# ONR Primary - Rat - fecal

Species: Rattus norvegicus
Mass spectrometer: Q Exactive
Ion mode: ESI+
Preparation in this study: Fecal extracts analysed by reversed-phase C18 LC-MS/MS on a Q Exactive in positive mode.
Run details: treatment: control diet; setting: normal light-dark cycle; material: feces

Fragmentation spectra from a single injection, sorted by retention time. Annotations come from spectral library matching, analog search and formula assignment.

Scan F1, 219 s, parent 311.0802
strong (>30%): 108.0444 [C6H6NO+] 156.0114 [C6H6NO2S+ loss of C6H9N3O2] 156.0769 [C6H10N3O2+ loss of C6H5NO2S] 311.0805 [precursor]
medium (5-30%): 68.0498 92.0495 [C6H6N+] 155.0689 218.0232 [C6H8N3O4S+ loss of C6H7N] 245.1033 [C12H13N4O2+ loss of H2O2S]
weak (<5%): 65.0390 [C5H5+] 79.0181 93.0576 109.0480 110.0599 [C6H8NO+] 127.0502 [C5H7N2O2+ loss of C7H8N2O2S] 154.0614 [C6H8N3O2+ loss of C6H7NO2S] 157.0146 157.0812 173.0585 230.0798 236.0341 246.1057
Interpretation: Neutral formula C12H14N4O4S ([M+H]+); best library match Sulfadimethoxine, SMILES O=S(=O)(Nc1cc(OC)nc(OC)n1)c1ccc(N)cc1. Could also be Sulfadoxine (COc1ncnc(NS(=O)(=O)c2ccc(N)cc2)c1OC). Belongs to Benzenoids > Benzene and substituted derivatives.

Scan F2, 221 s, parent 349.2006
strong (>30%): 285.1841 [C19H25O2+ loss of CH2O2 + H2O] 303.1959 [C19H27O3+ loss of CH2O2] 331.1901 [C20H27O4+ loss of H2O] 349.2017 [precursor]
medium (5-30%): 81.0701 [C6H9+] 93.0701 [C7H9+] 95.0854 [C7H11+] 105.0704 [C8H9+] 107.0856 [C8H11+] 109.1008 [C8H13+] 121.0648 [C8H9O+] 121.1013 [C9H13+] 131.0859 [C10H11+] 133.1008 [C10H13+] 135.0806 [C9H11O+] 143.0844 145.1016 [C11H13+] 147.1171 [C11H15+] 159.1174 [C12H15+ loss of C8H14O5] 166.1217 171.1168 [C13H15+ loss of C7H14O5] 173.1329 [C13H17+ loss of C7H12O5] 185.1326 [C14H17+ loss of C6H12O5] 199.1110 [C14H15O+ loss of C6H14O4] 199.1477 [C15H19+ loss of C5H10O5] 225.1645 [C17H21+ loss of C3H8O5] 239.1788 [C18H23+ loss of C2H6O5] 241.1951 [C18H25+ loss of C2H4O5] 249.1617 257.1924 267.1751 [C19H23O+ loss of CH6O4] 267.2079 295.2038 313.1813 [C20H25O3+ loss of 2 H2O] 313.2155 331.2249
Interpretation: The ion is C20H29O5+.

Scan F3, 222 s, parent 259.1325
strong (>30%): 136.1121 161.0599 [C10H9O2+ loss of C6H10O] 163.0755 [C10H11O2+ loss of C6H8O] 259.1329 [precursor]
medium (5-30%): 69.0702 [C5H9+ loss of C11H10O3] 81.0699 [C6H9+ loss of C10H10O3] 124.0757 131.0856 [C10H11+ loss of C6H8O3] 135.0806 [C9H11O+ loss of C7H8O2] 157.1009 [C12H13+ loss of C4H6O3] 171.1170 [C13H15+ loss of C3H4O3] 199.1119 [C14H15O+ loss of C2H4O2] 213.1285 [C15H17O+ loss of CH2O2] 213.1639 241.1225 [C16H17O2+ loss of H2O]
weak (<5%): 91.0544 [C7H7+ loss of C9H12O3] 97.0647 [C6H9O+ loss of C10H10O2] 105.0697 [C8H9+ loss of C8H10O3] 123.0442 [C7H7O2+ loss of C9H12O] 133.1012 [C10H13+ loss of C6H6O3] 135.1062 135.1170 [C10H15+ loss of C6H4O3] 137.1153 143.0854 [C11H11+ loss of C5H8O3] 155.0864 159.1161 [C12H15+ loss of C4H4O3] 164.0788 173.1321 179.0706 [C10H11O3+ loss of C6H8] 185.0961 185.1325 [C14H17+ loss of C2H2O3] 229.1210 241.1947 246.9465
Interpretation: The ion is C16H19O3+.

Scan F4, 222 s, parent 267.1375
strong (>30%): 107.0492 [C7H7O+ loss of C11H12O] 133.0648 [C9H9O+ loss of C9H10O]
medium (5-30%): 121.0648 [C8H9O+ loss of C10H10O] 147.0806 [C10H11O+ loss of C8H8O] 159.0806 [C11H11O+ loss of C7H8O] 173.0966 [C12H13O+ loss of C6H6O] 267.1379 [precursor]
weak (<5%): 108.0527 135.0806 145.0648 161.0961
Interpretation: The ion is C18H19O2+.

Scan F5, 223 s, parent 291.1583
strong (>30%): 227.1435 [C16H19O+ loss of CH2O2 + H2O] 245.1533 [C16H21O2+ loss of CH2O2] 291.1598 [precursor]
medium (5-30%): 69.0705 [C5H9+] 81.0703 [C6H9+] 95.0857 [C7H11+ loss of C10H12O4] 105.0709 [C8H9+ loss of C9H14O4] 107.0860 [C8H11+ loss of C9H12O4] 119.0860 [C9H11+ loss of C8H12O4] 121.0648 [C8H9O+ loss of C9H14O3] 121.1014 [C9H13+ loss of C8H10O4] 131.0857 [C10H11+ loss of C7H12O4] 135.0813 [C9H11O+ loss of C8H12O3] 137.0597 [C8H9O2+ loss of C9H14O2] 166.0880 175.1117 [C12H15O+ loss of C5H8O3] 199.1488 [C15H19+ loss of C2H4O4] 209.1328 [C16H17+ loss of CH6O4] 217.1609 273.1495 [C17H21O3+ loss of H2O] 273.1843
weak (<5%): 55.0185 [C3H3O+] 79.0549 [C6H7+] 93.0703 [C7H9+ loss of C10H14O4] 109.0658 [C7H9O+ loss of C10H14O3] 109.1013 [C8H13+ loss of C9H10O4] 123.0809 [C8H11O+ loss of C9H12O3] 143.0864 [C11H11+ loss of C6H12O4] 145.1017 [C11H13+ loss of C6H10O4] 147.0805 [C10H11O+ loss of C7H12O3] 151.0756 [C9H11O2+ loss of C8H12O2] 159.1172 [C12H15+ loss of C5H8O4] 161.1328 [C12H17+ loss of C5H6O4] 171.1171 [C13H15+ loss of C4H8O4] 245.1919 272.3075
Interpretation: Ion formula probably C17H23O4+.

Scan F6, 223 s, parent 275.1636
strong (>30%): 229.1588 [C16H21O+ loss of CH2O2] 275.1644 [precursor]
medium (5-30%): 95.0854 [C7H11+ loss of C10H12O3] 119.0853 [C9H11+ loss of C8H12O3] 121.0647 [C8H9O+ loss of C9H14O2] 145.1012 [C11H13+ loss of C6H10O3] 147.0807 [C10H11O+ loss of C7H12O2] 161.0965 [C11H13O+ loss of C6H10O2] 173.0963 [C12H13O+ loss of C5H10O2] 201.1637 [C15H21+ loss of C2H2O3] 230.1623
weak (<5%): 81.0703 [C6H9+ loss of C11H14O3] 91.9108 93.0702 [C7H9+ loss of C10H14O3] 105.0699 [C8H9+ loss of C9H14O3] 107.0492 [C7H7O+ loss of C10H16O2] 107.0859 [C8H11+ loss of C9H12O3] 109.1014 [C8H13+ loss of C9H10O3] 121.1013 [C9H13+ loss of C8H10O3] 125.1219 133.1012 [C10H13+ loss of C7H10O3] 147.1174 [C11H15+ loss of C6H8O3] 150.0905 157.1013 [C12H13+ loss of C5H10O3] 159.1174 [C12H15+ loss of C5H8O3] 161.0596 162.1040 171.1170 [C13H15+ loss of C4H8O3] 173.1326 [C13H17+ loss of C4H6O3] 183.1169 [C14H15+ loss of C3H8O3] 187.1118 [C13H15O+ loss of C4H8O2] 202.1666 211.1478 [C16H19+ loss of CH2O2 + H2O] 229.1944 257.1530 [C17H21O2+ loss of H2O] 257.1899
Interpretation: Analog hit: 7-hydroxy-1,4a-dimethyl-9-oxo-7-propan-2-yl-2,3,4,4b,5,6,10,10a-octahydrophenanthrene-1-carboxylic acid | CC(C)C1(O)C=C2C(=O)CC3C(C)(C(=O)O)CCCC3(C)C2CC1 | [M+H-H2O]+ | delta -42.0470 | -C3H6. 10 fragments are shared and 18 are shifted. That gives C17H23O3+. The scaffold is a hypothesis.

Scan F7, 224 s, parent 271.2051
strong (>30%): 173.1324 [C13H17+ loss of C6H10O] 213.1637 [C16H21+ loss of C3H6O] 253.1949 [C19H25+ loss of H2O] 271.2061 [precursor]
medium (5-30%): 81.0703 [C6H9+ loss of C13H18O] 93.0698 [C7H9+ loss of C12H18O] 95.0861 [C7H11+ loss of C12H16O] 97.0651 [C6H9O+ loss of C13H18] 105.0701 [C8H9+ loss of C11H18O] 119.0861 [C9H11+ loss of C10H16O] 131.0856 [C10H11+ loss of C9H16O] 143.0866 [C11H11+ loss of C8H16O] 145.1019 [C11H13+ loss of C8H14O] 149.1326 [C11H17+ loss of C8H10O] 155.0859 [C12H11+ loss of C7H16O] 157.1021 [C12H13+ loss of C7H14O] 159.1177 [C12H15+ loss of C7H12O] 161.1326 [C12H17+ loss of C7H10O] 171.1178 [C13H15+ loss of C6H12O] 192.9113 197.1335 [C15H17+ loss of C4H10O] 199.1485 [C15H19+ loss of C4H8O] 211.1492 [C16H19+ loss of C3H8O] 225.1640 [C17H21+ loss of C2H6O]
weak (<5%): 69.0704 [C5H9+] 83.0862 [C6H11+ loss of C13H16O] 84.9602 109.1017 [C8H13+ loss of C11H14O] 117.0699 [C9H9+ loss of C10H18O] 133.1017 [C10H13+ loss of C9H14O] 147.0816 147.1174 [C11H15+ loss of C8H12O] 149.0970 [C10H13O+ loss of C9H14] 169.1021 [C13H13+ loss of C6H14O] 183.1166 [C14H15+ loss of C5H12O] 215.1460
Interpretation: The ion is C19H27O+.

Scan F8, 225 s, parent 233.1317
strong (>30%): 57.0704 [C4H9+ loss of C6H12N2O2S] 149.0744 [C5H13N2OS+ loss of C5H8O] 156.1021 [C8H14NO2+ loss of C2H7NS]
medium (5-30%): 72.0448 [C3H6NO+ loss of C7H15NOS] 78.0375 [C2H8NS+ loss of C8H13NO2] 85.0650 [C5H9O+ loss of C5H12N2OS] 86.0967 [C5H12N+ loss of C5H9NO2S] 102.0372 [C4H8NS+ loss of C6H13NO2] 114.0915 [C6H12NO+ loss of C4H9NOS] 131.0638 [C5H11N2S+ loss of C5H10O2] 132.0477 [C5H10NOS+ loss of C5H11NO] 173.1329 233.1318 [precursor]
weak (<5%): 60.9474 84.9599 102.0918 114.0368 [C5H8NS+ loss of C5H13NO2] 133.1013 145.1016 157.1049 159.1171 187.1475 203.2074 215.1226 215.1438 215.1793
Interpretation: Ion C10H21N2O2S+, likely [M+H]+ of C10H20N2O2S; structure open.
Candidates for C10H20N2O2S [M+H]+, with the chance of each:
  CCC(C)C(=O)NCCC(=O)NCCS (in silico) 15%
  none of these 85%

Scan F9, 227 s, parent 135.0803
strong (>30%): 79.0545 [C6H7+ loss of C3H4O] 93.0702 [C7H9+ loss of C2H2O] 107.0854 [C8H11+ loss of CO] 135.0807 [precursor]
medium (5-30%): 91.0543 [C7H7+ loss of C2H4O] 106.0733 107.0494 [C7H7O+ loss of C2H4] 121.0889
weak (<5%): 61.0207 67.0547 [C5H7+ loss of C4H4O] 91.9117
Interpretation: The ion is C9H11O+.

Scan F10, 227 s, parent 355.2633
strong (>30%): 355.2638 [precursor]
medium (5-30%): 81.0700 [C6H9+] 93.0699 [C7H9+] 95.0856 [C7H11+] 101.0599 [C5H9O2+] 105.0699 [C8H9+] 107.0854 [C8H11+] 119.0855 [C9H11+] 121.1013 [C9H13+] 131.0855 [C10H11+] 133.1014 [C10H13+] 145.1016 [C11H13+] 147.1168 [C11H15+] 157.1010 [C12H13+ loss of C12H22O2] 159.1166 [C12H15+ loss of C12H20O2] 161.1326 [C12H17+ loss of C12H18O2] 171.1169 [C13H15+ loss of C11H20O2] 173.1325 [C13H17+ loss of C11H18O2] 185.1326 [C14H17+ loss of C10H18O2] 187.1477 [C14H19+ loss of C10H16O2] 199.1483 [C15H19+ loss of C9H16O2] 213.1642 [C16H21+ loss of C8H14O2]
weak (<5%): 55.0548 [C4H7+] 67.0547 [C5H7+] 91.0544 [C7H7+] 109.1014 [C8H13+] 113.0052 135.1171 [C10H15+] 152.0706 201.1641 [C15H21+ loss of C9H14O2] 215.1801 [C16H23+ loss of C8H12O2] 227.1788 [C17H23+ loss of C7H12O2] 247.1684 259.1672 263.1801 337.2520 [C24H33O+ loss of H2O]
Interpretation: The ion is C24H35O2+. Likely class: Steroids and steroid derivatives.

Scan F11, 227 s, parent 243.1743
strong (>30%): 133.1014 [C10H13+ loss of C7H10O] 159.1171 [C12H15+ loss of C5H8O] 215.1797 [C16H23+ loss of CO] 243.1741 [precursor]
medium (5-30%): 119.0858 [C9H11+ loss of C8H12O] 143.0857 [C11H11+ loss of C6H12O] 145.1014 [C11H13+ loss of C6H10O] 169.1011 [C13H13+ loss of C4H10O] 183.1169 [C14H15+ loss of C3H8O] 185.1325 [C14H17+ loss of C3H6O] 197.1326 [C15H17+ loss of C2H6O] 216.1830 225.1640 [C17H21+ loss of H2O]
weak (<5%): 67.0547 81.0702 88.0917 88.8866 90.1083 91.0541 97.1012 [C7H13+ loss of C10H10O] 105.0702 107.0858 109.1017 121.1018 131.0860 [C10H11+ loss of C7H12O] 147.1172 157.1008 161.1324 173.0970 173.1324 [C13H17+ loss of C4H6O] 187.1496 226.1683
Interpretation: The ion is C17H23O+.

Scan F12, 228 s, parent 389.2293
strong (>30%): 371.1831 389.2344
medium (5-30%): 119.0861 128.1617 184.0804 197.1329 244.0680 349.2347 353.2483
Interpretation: No confident match or formula.

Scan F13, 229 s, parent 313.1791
strong (>30%): 211.1121 [C15H15O+ loss of C5H10O2] 267.1743 [C19H23O+ loss of CH2O2]
medium (5-30%): 95.0857 [C7H11+] 173.0961 [C12H13O+ loss of C8H12O2] 185.0962 [C13H13O+ loss of C7H12O2] 187.1121 [C13H15O+ loss of C7H10O2] 197.0963 [C14H13O+ loss of C6H12O2] 209.1328 [C16H17+ loss of C4H8O3] 225.1275 [C16H17O+ loss of C4H8O2] 248.9006 249.1643 [C19H21+ loss of CH2O2 + H2O] 268.1776 313.1798 [precursor]
weak (<5%): 81.0701 83.0858 107.0857 [C8H11+] 119.0855 131.0857 [C10H11+ loss of C10H14O3] 143.0858 145.0652 145.1011 147.0809 [C10H11O+ loss of C10H14O2] 157.1016 161.0968 167.0853 169.1016 171.1175 199.1124 207.1176 210.1382 212.1156 225.1636 239.1431 239.1787 266.9125 285.1846
Interpretation: The ion is C20H25O3+.

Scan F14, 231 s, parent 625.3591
strong (>30%): 301.1550 [C17H21N2O3+] 343.1657 [C19H23N2O4+] 344.1731 [C19H24N2O4+•] 468.2497 [C26H34N3O5+ loss of C8H15NO2] 593.3332 [C33H45N4O6+ loss of CH4O]
medium (5-30%): 55.0549 [C4H7+] 83.0858 [C6H11+] 126.0915 [C7H12NO+] 180.1017 [C10H14NO2+] 231.1130 [C13H15N2O2+] 285.1604 [C17H21N2O2+] 289.1555 [C16H21N2O3+] 329.1495 [C18H21N2O4+] 345.1773 469.2531
weak (<5%): 74.0128 102.0320 152.0711 180.9783 183.2274 225.8085 345.1344 354.3798 409.3806 425.7602 435.8938 594.3379
Interpretation: Ion C34H49N4O7+, likely [M+H]+ of C34H48N4O7; structure open. Likely class: Tetrapyrroles and derivatives.

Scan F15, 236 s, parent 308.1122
strong (>30%): 162.0912 [C10H12NO+ loss of C5H6O5] 216.1021 [C13H14NO2+ loss of C2H4O4] 244.0967 [C14H14NO3+ loss of CH2O2 + H2O] 262.1071 [C14H16NO4+ loss of CH2O2] 290.1020 [C15H16NO5+ loss of H2O] 308.1125 [precursor]
medium (5-30%): 101.0234 [C4H5O3+] 174.0895 180.1021 [C10H14NO2+ loss of C5H4O4] 206.0818 [C11H12NO3+ loss of C4H6O3] 217.1053 261.1854
weak (<5%): 55.0184 [C3H3O+] 81.0699 93.0699 123.0803 131.0853 137.0959 188.0714 188.1067 [C12H14NO+ loss of C3H4O5] 228.1035 243.1740 269.9028 290.2124
Interpretation: Ion C15H18NO6+, likely [M+H]+ of C15H17NO6; structure open.

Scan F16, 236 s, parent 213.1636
strong (>30%): 157.1013 [C12H13+ loss of C4H8] 213.1635 [precursor]
medium (5-30%): 67.0547 [C5H7+ loss of C11H14] 69.0705 [C5H9+ loss of C11H12] 81.0706 [C6H9+ loss of C10H12] 83.0860 [C6H11+ loss of C10H10] 88.0759 93.0701 [C7H9+ loss of C9H12] 95.0856 [C7H11+ loss of C9H10] 97.0654 107.0861 [C8H11+ loss of C8H10] 141.0007 143.0858 [C11H11+ loss of C5H10] 149.1329 [C11H17+ loss of C5H4] 149.9410 166.1600 171.1168 [C13H15+ loss of C3H6] 173.0016 185.1330 [C14H17+ loss of C2H4]
weak (<5%): 55.0550 [C4H7+ loss of C12H14] 131.0857 [C10H11+ loss of C6H10] 131.9306 145.1019 [C11H13+ loss of C5H8] 162.8457
Interpretation: The ion is C16H21+.
Candidates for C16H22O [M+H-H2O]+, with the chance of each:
  1,1,4a-trimethyl-3,4,9,9a-tetrahydro-2H-fluoren-9-ol, CC1(C)CCCC2(C)c3ccccc3C(O)C12 4%
  1,4a-dimethyl-2,3,4,9,10,10a-hexahydrophenanthren-1-ol, CC1(O)CCCC2(C)c3ccccc3CCC12 4%
  2,4a-dimethyl-1,3,4,9,10,10a-hexahydrophenanthren-2-ol, CC1(O)CCC2(C)c3ccccc3CCC2C1 4%
  none of these 88%

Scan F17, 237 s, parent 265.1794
strong (>30%): 149.0962 [C10H13O+ loss of C6H12O2] 209.1171 [C12H17O3+ loss of C4H8] 265.1801 [precursor]
medium (5-30%): 52.9987 81.0701 [C6H9+ loss of C10H16O3] 91.9133 95.0856 [C7H11+ loss of C9H14O3] 107.0858 [C8H11+ loss of C8H14O3] 109.1010 [C8H13+ loss of C8H12O3] 121.0651 [C8H9O+ loss of C8H16O2] 125.8856 131.0860 [C10H11+ loss of C6H14O3] 133.0645 [C9H9O+ loss of C7H16O2] 135.0800 [C9H11O+ loss of C7H14O2] 145.1016 [C11H13+ loss of C5H12O3] 159.1168 [C12H15+ loss of C4H10O3] 163.1122 [C11H15O+ loss of C5H10O2] 191.1068 [C12H15O2+ loss of C4H10O] 205.1592 [C14H21O+ loss of C2H4O2] 219.1743 [C15H23O+ loss of CH2O2]
Interpretation: The ion is C16H25O3+.

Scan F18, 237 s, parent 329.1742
strong (>30%): 201.0911 [C13H13O2+ loss of C7H12O2] 329.1747 [precursor]
medium (5-30%): 159.0807 161.0599 [C10H9O2+ loss of C10H16O2] 202.0948 213.0910 [C14H13O2+ loss of C6H12O2] 227.1073 [C15H15O2+ loss of C5H10O2] 265.1589 [C19H21O+ loss of CH2O2 + H2O] 283.1692 [C19H23O2+ loss of CH2O2]
weak (<5%): 81.0701 107.0856 [C8H11+] 145.1007 171.0811 [C12H11O+ loss of C8H14O3] 172.0883 173.0963 [C12H13O+ loss of C8H12O3] 185.0969 187.1119 [C13H15O+ loss of C7H10O3]
Interpretation: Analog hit: 1,4a-dimethyl-9-oxo-7-propan-2-yl-3,4,10,10a-tetrahydro-2H-phenanthrene-1-carboxylic acid | CC(C)c1ccc2c(c1)C(=O)CC1C(C)(C(=O)O)CCCC21C | [M+H]+ | delta +13.9793 | +O -H2. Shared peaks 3, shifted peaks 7. Likely C20H24O4, observed as [M+H]+. Most simply CH2 oxidized to a carbonyl, position undetermined. The scaffold is a hypothesis.
